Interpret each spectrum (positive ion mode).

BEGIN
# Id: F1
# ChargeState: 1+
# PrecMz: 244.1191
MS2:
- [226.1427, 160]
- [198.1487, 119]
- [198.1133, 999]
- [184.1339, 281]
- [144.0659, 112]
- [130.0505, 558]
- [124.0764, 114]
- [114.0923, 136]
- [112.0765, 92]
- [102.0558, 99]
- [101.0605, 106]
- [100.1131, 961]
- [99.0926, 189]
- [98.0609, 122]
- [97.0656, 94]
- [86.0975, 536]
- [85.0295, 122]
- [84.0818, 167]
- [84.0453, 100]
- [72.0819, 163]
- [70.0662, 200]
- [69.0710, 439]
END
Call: Ion C11H18NO5+, likely [M+H]+ of C11H17NO5; structure open. Confidence 0.86. Elutes at 170 s.
Peaks: 69.0710 C5H9+; 70.0662 C4H8N+; 72.0819 C4H10N+; 84.0453 C4H6NO+; 84.0818 C5H10N+; 85.0295 C4H5O2+; 86.0975 C5H12N+; 97.0656 C6H9O+; 98.0609 C5H8NO+; 100.1131 C6H14N+; 101.0605 C5H9O2+; 102.0558 C4H8NO2+; 112.0765 C6H10NO+; 114.0923 C6H12NO+; 124.0764 C7H10NO+; 130.0505 C5H8NO3+; 144.0659 C6H10NO3+; 198.1133 C10H16NO3+ (loss of CH2O2)

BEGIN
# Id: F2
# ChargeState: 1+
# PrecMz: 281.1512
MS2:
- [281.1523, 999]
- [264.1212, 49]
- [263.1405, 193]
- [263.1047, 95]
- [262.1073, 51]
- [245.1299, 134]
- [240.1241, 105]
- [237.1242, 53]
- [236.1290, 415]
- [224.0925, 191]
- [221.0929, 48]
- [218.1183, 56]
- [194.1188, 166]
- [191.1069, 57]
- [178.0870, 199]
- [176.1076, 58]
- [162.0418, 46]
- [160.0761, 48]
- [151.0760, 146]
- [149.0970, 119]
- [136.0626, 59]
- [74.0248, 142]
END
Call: Composition C14H21N2O4+; not identified further. Confidence 0.91. Elutes at 171 s.
Peaks: 74.0248 C2H4NO2+; 149.0970 C10H13O+; 151.0760 C9H11O2+; 160.0761 C10H10NO+; 176.1076 C11H14NO+; 178.0870 C10H12NO2+; 191.1069 C12H15O2+ (loss of C2H6N2O2); 194.1188 C11H16NO2+ (loss of C3H5NO2); 218.1183 C13H16NO2+ (loss of CH5NO2); 221.0929 C11H13N2O3+ (loss of C3H8O); 224.0925 C11H14NO4+ (loss of C3H7N); 236.1290 C13H18NO3+ (loss of CH3NO); 237.1242 C12H17N2O3+ (loss of C2H4O); 240.1241 C12H18NO4+ (loss of C2H3N); 245.1299 C14H17N2O2+ (loss of 2 H2O); 263.1405 C14H19N2O3+ (loss of H2O); 281.1523 precursor

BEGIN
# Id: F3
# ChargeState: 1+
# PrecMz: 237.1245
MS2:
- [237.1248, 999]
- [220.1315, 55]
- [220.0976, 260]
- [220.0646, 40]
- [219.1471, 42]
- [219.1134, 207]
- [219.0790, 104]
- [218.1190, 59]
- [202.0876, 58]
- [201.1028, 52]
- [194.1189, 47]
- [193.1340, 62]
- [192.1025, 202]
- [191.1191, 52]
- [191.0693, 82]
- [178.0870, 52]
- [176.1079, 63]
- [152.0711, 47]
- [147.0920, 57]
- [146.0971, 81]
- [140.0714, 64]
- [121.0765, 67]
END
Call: Composition C12H17N2O3+; not identified further. Confidence 0.99. Elutes at 171 s.
Peaks: 121.0765 C7H9N2+; 140.0714 C7H10NO2+ (loss of C5H7NO); 146.0971 C10H12N+ (loss of C2H5NO3); 147.0920 C9H11N2+ (loss of C3H6O3); 152.0711 C8H10NO2+ (loss of C4H7NO); 176.1079 C11H14NO+ (loss of CH3NO2); 178.0870 C10H12NO2+ (loss of C2H5NO); 191.1191 C11H15N2O+ (loss of CH2O2); 192.1025 C11H14NO2+ (loss of CH3NO); 193.1340 C11H17N2O+ (loss of CO2); 194.1189 C11H16NO2+ (loss of HNCO); 201.1028 C12H13N2O+ (loss of 2 H2O); 202.0876 C12H12NO2+ (loss of H2O + NH3); 219.1134 C12H15N2O2+ (loss of H2O); 220.0976 C12H14NO3+ (loss of NH3); 237.1248 precursor

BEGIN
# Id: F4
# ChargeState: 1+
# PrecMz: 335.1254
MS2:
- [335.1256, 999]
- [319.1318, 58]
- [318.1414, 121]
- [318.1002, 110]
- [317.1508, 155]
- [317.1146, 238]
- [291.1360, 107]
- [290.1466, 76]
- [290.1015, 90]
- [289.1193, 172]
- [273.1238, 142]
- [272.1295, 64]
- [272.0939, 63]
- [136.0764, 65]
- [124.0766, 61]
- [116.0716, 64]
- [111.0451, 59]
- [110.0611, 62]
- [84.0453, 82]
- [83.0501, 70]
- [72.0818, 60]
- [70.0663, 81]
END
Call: Composition C16H19N2O6+; not identified further. Confidence 0.90. Elutes at 172 s.
Peaks: 70.0663 C4H8N+; 72.0818 C4H10N+; 83.0501 C5H7O+; 84.0453 C4H6NO+; 110.0611 C6H8NO+; 111.0451 C6H7O2+; 116.0716 C5H10NO2+; 124.0766 C7H10NO+; 136.0764 C8H10NO+; 272.0939 C15H14NO4+ (loss of CH5NO2); 273.1238 C15H17N2O3+ (loss of CH2O3); 289.1193 C15H17N2O4+ (loss of CH2O2); 291.1360 C15H19N2O4+ (loss of CO2); 317.1146 C16H17N2O5+ (loss of H2O); 318.1002 C16H16NO6+ (loss of NH3); 335.1256 precursor

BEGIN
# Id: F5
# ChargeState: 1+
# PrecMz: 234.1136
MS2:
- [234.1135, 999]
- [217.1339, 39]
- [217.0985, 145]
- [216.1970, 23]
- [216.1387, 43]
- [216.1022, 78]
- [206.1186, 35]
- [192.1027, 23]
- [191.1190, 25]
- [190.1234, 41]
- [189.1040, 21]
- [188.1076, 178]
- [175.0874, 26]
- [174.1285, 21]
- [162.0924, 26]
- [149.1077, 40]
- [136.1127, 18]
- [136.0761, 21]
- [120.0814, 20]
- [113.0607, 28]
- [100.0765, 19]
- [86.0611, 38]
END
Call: Composition C13H16NO3+; not identified further. Confidence 1.00. Elutes at 172 s.
Peaks: 86.0611 C4H8NO+; 100.0765 C5H10NO+; 113.0607 C6H9O2+; 120.0814 C8H10N+; 136.0761 C8H10NO+ (loss of C5H6O2); 136.1127 C9H14N+ (loss of C4H2O3); 162.0924 C10H12NO+ (loss of C3H4O2); 188.1076 C12H14NO+ (loss of CH2O2); 190.1234 C12H16NO+ (loss of CO2); 192.1027 C11H14NO2+ (loss of C2H2O); 206.1186 C12H16NO2+ (loss of CO); 216.1022 C13H14NO2+ (loss of H2O); 234.1135 precursor

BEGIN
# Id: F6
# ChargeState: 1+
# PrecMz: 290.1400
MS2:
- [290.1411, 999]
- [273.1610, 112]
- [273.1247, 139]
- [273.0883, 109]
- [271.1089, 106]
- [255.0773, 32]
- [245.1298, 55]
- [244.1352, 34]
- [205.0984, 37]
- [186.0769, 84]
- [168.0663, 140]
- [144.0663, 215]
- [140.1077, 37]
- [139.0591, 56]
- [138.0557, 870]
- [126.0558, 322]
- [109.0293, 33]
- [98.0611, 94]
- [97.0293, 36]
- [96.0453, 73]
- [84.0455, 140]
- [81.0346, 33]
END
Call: Composition C16H20NO4+; not identified further. Confidence 0.97. Elutes at 173 s.
Peaks: 84.0455 C4H6NO+; 96.0453 C5H6NO+; 97.0293 C5H5O2+; 98.0611 C5H8NO+; 126.0558 C6H8NO2+; 138.0557 C7H8NO2+; 140.1077 C8H14NO+; 144.0663 C6H10NO3+; 168.0663 C8H10NO3+; 186.0769 C8H12NO4+; 290.1411 precursor

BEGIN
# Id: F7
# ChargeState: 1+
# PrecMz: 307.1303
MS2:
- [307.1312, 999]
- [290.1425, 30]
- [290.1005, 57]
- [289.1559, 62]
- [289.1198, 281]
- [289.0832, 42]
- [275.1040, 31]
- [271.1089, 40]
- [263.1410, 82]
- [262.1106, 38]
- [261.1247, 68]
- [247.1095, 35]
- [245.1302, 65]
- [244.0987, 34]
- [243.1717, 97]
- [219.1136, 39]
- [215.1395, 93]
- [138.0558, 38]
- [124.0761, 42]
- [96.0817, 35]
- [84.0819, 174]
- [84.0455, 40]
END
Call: Composition C15H19N2O5+; not identified further. Confidence 1.00. Elutes at 175 s.
Peaks: 84.0455 C4H6NO+; 84.0819 C5H10N+; 96.0817 C6H10N+; 124.0761 C7H10NO+; 138.0558 C7H8NO2+; 219.1136 C12H15N2O2+ (loss of C3H4O3); 244.0987 C14H14NO3+ (loss of CH5NO2); 245.1302 C14H17N2O2+ (loss of CH2O3); 247.1095 C13H15N2O3+ (loss of C2H4O2); 261.1247 C14H17N2O3+ (loss of CH2O2); 263.1410 C14H19N2O3+ (loss of CO2); 271.1089 C15H15N2O3+ (loss of 2 H2O); 275.1040 C14H15N2O4+ (loss of CH4O); 289.1198 C15H17N2O4+ (loss of H2O); 307.1312 precursor

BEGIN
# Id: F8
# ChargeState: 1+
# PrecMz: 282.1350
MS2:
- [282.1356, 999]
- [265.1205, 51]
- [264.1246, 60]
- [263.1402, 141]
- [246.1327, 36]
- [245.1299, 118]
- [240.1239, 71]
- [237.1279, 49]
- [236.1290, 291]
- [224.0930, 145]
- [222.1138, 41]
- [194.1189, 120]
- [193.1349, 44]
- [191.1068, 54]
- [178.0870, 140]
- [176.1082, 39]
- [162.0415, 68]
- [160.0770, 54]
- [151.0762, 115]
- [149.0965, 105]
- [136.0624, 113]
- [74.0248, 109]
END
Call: Ion C14H20NO5+, likely [M+H]+ of C14H19NO5; structure open. Confidence 0.96. Elutes at 175 s.
Peaks: 74.0248 C2H4NO2+; 149.0965 C10H13O+; 151.0762 C9H11O2+; 160.0770 C10H10NO+; 162.0415 C5H8NO5+; 176.1082 C11H14NO+; 178.0870 C10H12NO2+; 194.1189 C11H16NO2+ (loss of C3H4O3); 222.1138 C12H16NO3+ (loss of C2H4O2); 224.0930 C11H14NO4+ (loss of C3H6O); 236.1290 C13H18NO3+ (loss of CH2O2); 240.1239 C12H18NO4+ (loss of C2H2O); 264.1246 C14H18NO4+ (loss of H2O); 282.1356 precursor

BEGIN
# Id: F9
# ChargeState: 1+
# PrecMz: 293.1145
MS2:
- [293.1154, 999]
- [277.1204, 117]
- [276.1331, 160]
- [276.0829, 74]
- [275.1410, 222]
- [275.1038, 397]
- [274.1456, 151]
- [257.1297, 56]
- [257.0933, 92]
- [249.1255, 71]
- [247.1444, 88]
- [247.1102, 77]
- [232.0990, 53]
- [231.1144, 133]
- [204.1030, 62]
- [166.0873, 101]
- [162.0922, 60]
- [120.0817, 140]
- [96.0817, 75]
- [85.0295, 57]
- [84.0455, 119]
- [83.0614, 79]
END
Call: Composition C14H17N2O5+; not identified further. May be an in-source fragment. Confidence 1.00. Elutes at 176 s.
Peaks: 83.0614 C4H7N2+; 84.0455 C4H6NO+; 85.0295 C4H5O2+; 96.0817 C6H10N+; 120.0817 C8H10N+; 162.0922 C10H12NO+; 166.0873 C9H12NO2+; 204.1030 C12H14NO2+ (loss of C2H3NO3); 231.1144 C13H15N2O2+ (loss of CH2O3); 232.0990 C13H14NO3+ (loss of CH3NO2); 247.1102 C13H15N2O3+ (loss of CH2O2); 249.1255 C13H17N2O3+ (loss of CO2); 257.0933 C14H13N2O3+ (loss of 2 H2O); 275.1038 C14H15N2O4+ (loss of H2O); 293.1154 precursor

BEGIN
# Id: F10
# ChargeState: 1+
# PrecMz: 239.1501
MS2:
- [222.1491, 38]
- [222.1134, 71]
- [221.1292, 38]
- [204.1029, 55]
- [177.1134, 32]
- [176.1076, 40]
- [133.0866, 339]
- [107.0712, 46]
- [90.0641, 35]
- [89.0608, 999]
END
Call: Composition C10H23O6+; not identified further. May be an in-source fragment. Confidence 1.00. Elutes at 176 s.
Peaks: 89.0608 C4H9O2+; 107.0712 C4H11O3+

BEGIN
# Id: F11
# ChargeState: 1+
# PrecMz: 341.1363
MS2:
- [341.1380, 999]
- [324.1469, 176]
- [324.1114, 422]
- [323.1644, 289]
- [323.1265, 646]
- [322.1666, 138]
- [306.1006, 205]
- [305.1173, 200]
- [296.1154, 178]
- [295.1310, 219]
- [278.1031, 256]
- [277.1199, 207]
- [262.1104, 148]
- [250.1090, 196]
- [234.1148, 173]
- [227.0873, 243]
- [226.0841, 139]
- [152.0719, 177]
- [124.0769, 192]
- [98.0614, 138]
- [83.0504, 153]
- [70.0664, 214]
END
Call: Composition C15H21N2O7+; not identified further. Confidence 0.99. Elutes at 177 s.
Peaks: 70.0664 C4H8N+; 83.0504 C5H7O+; 98.0614 C5H8NO+; 124.0769 C7H10NO+; 152.0719 C8H10NO2+; 226.0841 C11H14O5+•; 234.1148 C13H16NO3+; 250.1090 C13H16NO4+ (loss of C2H5NO3); 277.1199 C14H17N2O4+ (loss of CH2O2 + H2O); 278.1031 C14H16NO5+ (loss of CH5NO2); 295.1310 C14H19N2O5+ (loss of CH2O2); 296.1154 C14H18NO6+ (loss of CH3NO); 306.1006 C15H16NO6+ (loss of H2O + NH3); 323.1265 C15H19N2O6+ (loss of H2O); 341.1380 precursor

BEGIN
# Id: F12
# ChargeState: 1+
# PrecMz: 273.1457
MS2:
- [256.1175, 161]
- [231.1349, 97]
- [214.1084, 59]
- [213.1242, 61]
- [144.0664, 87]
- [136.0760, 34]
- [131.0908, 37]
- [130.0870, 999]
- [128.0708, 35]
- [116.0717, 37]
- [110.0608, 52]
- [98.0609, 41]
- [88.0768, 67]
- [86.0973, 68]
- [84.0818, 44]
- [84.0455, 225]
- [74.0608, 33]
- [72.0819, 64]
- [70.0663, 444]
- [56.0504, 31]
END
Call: Ion C12H21N2O5+, likely [M+H]+ of C12H20N2O5; structure open. Confidence 0.94. Elutes at 177 s.
Chance of each structure for C12H20N2O5 [M+H]+: COC(=O)C(N)CCC(=O)N1CCCC1C(=O)OC (in silico) (17%); not listed (83%)
Peaks: 70.0663 C4H8N+; 72.0819 C4H10N+; 84.0455 C4H6NO+; 84.0818 C5H10N+; 86.0973 C5H12N+; 88.0768 C4H10NO+; 98.0609 C5H8NO+; 110.0608 C6H8NO+; 130.0870 C6H12NO2+; 144.0664 C6H10NO3+; 213.1242 C10H17N2O3+ (loss of C2H4O2); 214.1084 C10H16NO4+ (loss of C2H5NO); 231.1349 C10H19N2O4+ (loss of C2H2O)

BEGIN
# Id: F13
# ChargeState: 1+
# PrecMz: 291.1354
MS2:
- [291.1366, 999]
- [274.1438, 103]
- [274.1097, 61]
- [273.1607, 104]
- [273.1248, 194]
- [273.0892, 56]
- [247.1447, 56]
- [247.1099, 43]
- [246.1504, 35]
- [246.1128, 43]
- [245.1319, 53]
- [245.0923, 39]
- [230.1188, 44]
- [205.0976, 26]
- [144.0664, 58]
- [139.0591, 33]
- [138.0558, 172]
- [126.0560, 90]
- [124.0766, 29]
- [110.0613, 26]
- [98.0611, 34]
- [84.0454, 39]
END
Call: Composition C15H19N2O4+; not identified further. Confidence 0.97. Elutes at 178 s.
Peaks: 84.0454 C4H6NO+; 98.0611 C5H8NO+; 110.0613 C6H8NO+; 124.0766 C7H10NO+; 126.0560 C6H8NO2+; 138.0558 C7H8NO2+; 144.0664 C6H10NO3+; 205.0976 C11H13N2O2+ (loss of C4H6O2); 230.1188 C14H16NO2+ (loss of CH3NO2); 247.1099 C13H15N2O3+ (loss of C2H4O); 247.1447 C14H19N2O2+ (loss of CO2); 273.1248 C15H17N2O3+ (loss of H2O); 274.1097 C15H16NO4+ (loss of NH3); 291.1366 precursor

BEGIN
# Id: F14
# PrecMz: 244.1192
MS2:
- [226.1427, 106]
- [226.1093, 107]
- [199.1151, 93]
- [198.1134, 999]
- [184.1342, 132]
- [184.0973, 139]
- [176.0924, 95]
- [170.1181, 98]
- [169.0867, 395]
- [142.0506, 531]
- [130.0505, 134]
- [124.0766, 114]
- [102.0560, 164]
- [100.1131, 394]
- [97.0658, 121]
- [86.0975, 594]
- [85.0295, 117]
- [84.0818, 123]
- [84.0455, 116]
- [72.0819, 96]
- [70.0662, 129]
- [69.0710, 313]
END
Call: Unassigned. Elutes at 181 s.

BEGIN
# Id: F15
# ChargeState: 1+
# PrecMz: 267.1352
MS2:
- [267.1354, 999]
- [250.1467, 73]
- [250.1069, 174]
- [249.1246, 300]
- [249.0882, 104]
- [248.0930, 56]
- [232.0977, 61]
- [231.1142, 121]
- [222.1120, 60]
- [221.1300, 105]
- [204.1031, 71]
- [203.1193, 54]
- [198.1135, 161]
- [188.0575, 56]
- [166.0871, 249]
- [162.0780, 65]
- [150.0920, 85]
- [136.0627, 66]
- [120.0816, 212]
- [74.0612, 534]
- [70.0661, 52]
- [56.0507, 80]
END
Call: Composition C13H19N2O4+; not identified further. Confidence 1.00. Elutes at 181 s.
Peaks: 56.0507 C3H6N+; 70.0661 C4H8N+; 74.0612 C3H8NO+; 120.0816 C8H10N+; 150.0920 C9H12NO+; 162.0780 C6H12NO4+; 166.0871 C9H12NO2+; 198.1135 C10H16NO3+ (loss of C3H3NO); 203.1193 C12H15N2O+ (loss of CH2O2 + H2O); 204.1031 C12H14NO2+ (loss of CH5NO2); 221.1300 C12H17N2O2+ (loss of CH2O2); 231.1142 C13H15N2O2+ (loss of 2 H2O); 232.0977 C13H14NO3+ (loss of H2O + NH3); 249.1246 C13H17N2O3+ (loss of H2O); 267.1354 precursor

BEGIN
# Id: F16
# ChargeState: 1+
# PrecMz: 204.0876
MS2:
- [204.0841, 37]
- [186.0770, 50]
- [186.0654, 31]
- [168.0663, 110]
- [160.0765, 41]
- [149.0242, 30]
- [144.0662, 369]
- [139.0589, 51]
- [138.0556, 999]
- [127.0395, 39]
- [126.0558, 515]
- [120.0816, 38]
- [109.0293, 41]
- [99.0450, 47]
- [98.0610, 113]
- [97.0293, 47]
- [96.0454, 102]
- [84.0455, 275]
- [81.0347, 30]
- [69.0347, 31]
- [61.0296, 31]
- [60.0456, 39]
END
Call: Composition C8H14NO5+; not identified further. Class: Organooxygen compounds. Confidence 1.00. Elutes at 182 s.
Peaks: 84.0455 C4H6NO+; 96.0454 C5H6NO+; 97.0293 C5H5O2+; 98.0610 C5H8NO+; 99.0450 C5H7O2+; 109.0293 C6H5O2+ (loss of C2H9NO3); 126.0558 C6H8NO2+ (loss of C2H6O3); 138.0556 C7H8NO2+ (loss of CH6O3); 144.0662 C6H10NO3+ (loss of C2H4O2); 168.0663 C8H10NO3+ (loss of 2 H2O); 186.0770 C8H12NO4+ (loss of H2O)

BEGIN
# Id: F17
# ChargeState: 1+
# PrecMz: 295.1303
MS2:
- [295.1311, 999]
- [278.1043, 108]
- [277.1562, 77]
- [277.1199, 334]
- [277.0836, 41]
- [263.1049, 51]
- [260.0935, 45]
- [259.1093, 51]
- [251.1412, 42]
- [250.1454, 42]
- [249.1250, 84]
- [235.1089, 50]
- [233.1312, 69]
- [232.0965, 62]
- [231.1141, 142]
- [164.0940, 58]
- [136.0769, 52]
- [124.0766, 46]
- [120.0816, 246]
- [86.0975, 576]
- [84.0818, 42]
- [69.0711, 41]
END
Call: Composition C14H19N2O5+; not identified further. Confidence 1.00. Elutes at 183 s.
Peaks: 69.0711 C5H9+; 84.0818 C5H10N+; 86.0975 C5H12N+; 120.0816 C8H10N+; 124.0766 C7H10NO+; 136.0769 C8H10NO+; 231.1141 C13H15N2O2+ (loss of CH2O2 + H2O); 235.1089 C12H15N2O3+ (loss of C2H4O2); 249.1250 C13H17N2O3+ (loss of CH2O2); 251.1412 C13H19N2O3+ (loss of CO2); 259.1093 C14H15N2O3+ (loss of 2 H2O); 260.0935 C14H14NO4+ (loss of H2O + NH3); 263.1049 C13H15N2O4+ (loss of CH4O); 277.1199 C14H17N2O4+ (loss of H2O); 278.1043 C14H16NO5+ (loss of NH3); 295.1311 precursor

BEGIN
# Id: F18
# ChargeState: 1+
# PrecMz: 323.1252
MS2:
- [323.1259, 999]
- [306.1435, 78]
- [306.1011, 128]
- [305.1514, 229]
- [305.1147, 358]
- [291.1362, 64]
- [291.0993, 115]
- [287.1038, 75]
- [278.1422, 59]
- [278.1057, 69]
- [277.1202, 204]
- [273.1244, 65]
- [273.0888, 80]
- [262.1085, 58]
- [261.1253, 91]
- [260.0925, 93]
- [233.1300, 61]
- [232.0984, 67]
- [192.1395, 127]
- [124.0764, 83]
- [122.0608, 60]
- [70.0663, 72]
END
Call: Composition C15H19N2O6+; not identified further. Confidence 0.99. Elutes at 184 s.
Peaks: 70.0663 C4H8N+; 122.0608 C7H8NO+; 124.0764 C7H10NO+; 192.1395 C12H18NO+; 232.0984 C13H14NO3+ (loss of C2H5NO3); 233.1300 C13H17N2O2+ (loss of C2H2O4); 260.0925 C14H14NO4+ (loss of CH5NO2); 261.1253 C14H17N2O3+ (loss of CH2O3); 262.1085 C14H16NO4+ (loss of CH3NO2); 273.0888 C14H13N2O4+ (loss of CH6O2); 277.1202 C14H17N2O4+ (loss of CH2O2); 287.1038 C15H15N2O4+ (loss of 2 H2O); 291.0993 C14H15N2O5+ (loss of CH4O); 305.1147 C15H17N2O5+ (loss of H2O); 323.1259 precursor

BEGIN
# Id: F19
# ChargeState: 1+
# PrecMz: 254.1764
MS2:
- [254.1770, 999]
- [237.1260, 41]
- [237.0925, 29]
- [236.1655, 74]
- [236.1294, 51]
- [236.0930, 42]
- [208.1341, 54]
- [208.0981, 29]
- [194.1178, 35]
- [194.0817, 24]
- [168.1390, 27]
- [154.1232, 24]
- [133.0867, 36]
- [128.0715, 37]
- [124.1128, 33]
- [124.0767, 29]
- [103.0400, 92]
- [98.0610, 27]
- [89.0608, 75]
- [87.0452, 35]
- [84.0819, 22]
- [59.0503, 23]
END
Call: Composition C14H24NO3+; not identified further. Confidence 0.97. Elutes at 187 s.
Peaks: 59.0503 C3H7O+; 84.0819 C5H10N+; 87.0452 C4H7O2+; 98.0610 C5H8NO+; 103.0400 C4H7O3+; 124.0767 C7H10NO+; 124.1128 C8H14N+; 128.0715 C6H10NO2+; 154.1232 C9H16NO+; 168.1390 C10H18NO+ (loss of C4H6O2); 194.1178 C11H16NO2+ (loss of C3H8O); 208.1341 C12H18NO2+ (loss of C2H6O); 236.1655 C14H22NO2+ (loss of H2O); 254.1770 precursor

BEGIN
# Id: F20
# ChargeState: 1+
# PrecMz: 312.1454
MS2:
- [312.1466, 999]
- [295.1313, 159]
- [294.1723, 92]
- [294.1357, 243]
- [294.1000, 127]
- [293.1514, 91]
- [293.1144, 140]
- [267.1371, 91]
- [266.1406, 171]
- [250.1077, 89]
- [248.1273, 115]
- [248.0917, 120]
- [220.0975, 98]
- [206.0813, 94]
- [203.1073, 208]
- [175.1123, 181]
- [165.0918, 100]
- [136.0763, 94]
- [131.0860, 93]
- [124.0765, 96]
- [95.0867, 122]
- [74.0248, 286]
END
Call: Ion C15H22NO6+, likely [M+H]+ of C15H21NO6; structure open. Confidence 0.93. Elutes at 192 s.
Peaks: 74.0248 C2H4NO2+; 95.0867 C7H11+; 124.0765 C7H10NO+; 131.0860 C10H11+; 136.0763 C8H10NO+; 165.0918 C10H13O2+; 175.1123 C12H15O+; 203.1073 C13H15O2+; 220.0975 C12H14NO3+ (loss of C3H8O3); 250.1077 C13H16NO4+ (loss of C2H6O2); 266.1406 C14H20NO4+ (loss of CH2O2); 294.1357 C15H20NO5+ (loss of H2O); 312.1466 precursor

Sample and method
Source given for the study: environmental samples
Sample metadata: method: laboratory 12; extract: PPL solid-phase extraction; material: algae extract 45% in marine DOM
Title: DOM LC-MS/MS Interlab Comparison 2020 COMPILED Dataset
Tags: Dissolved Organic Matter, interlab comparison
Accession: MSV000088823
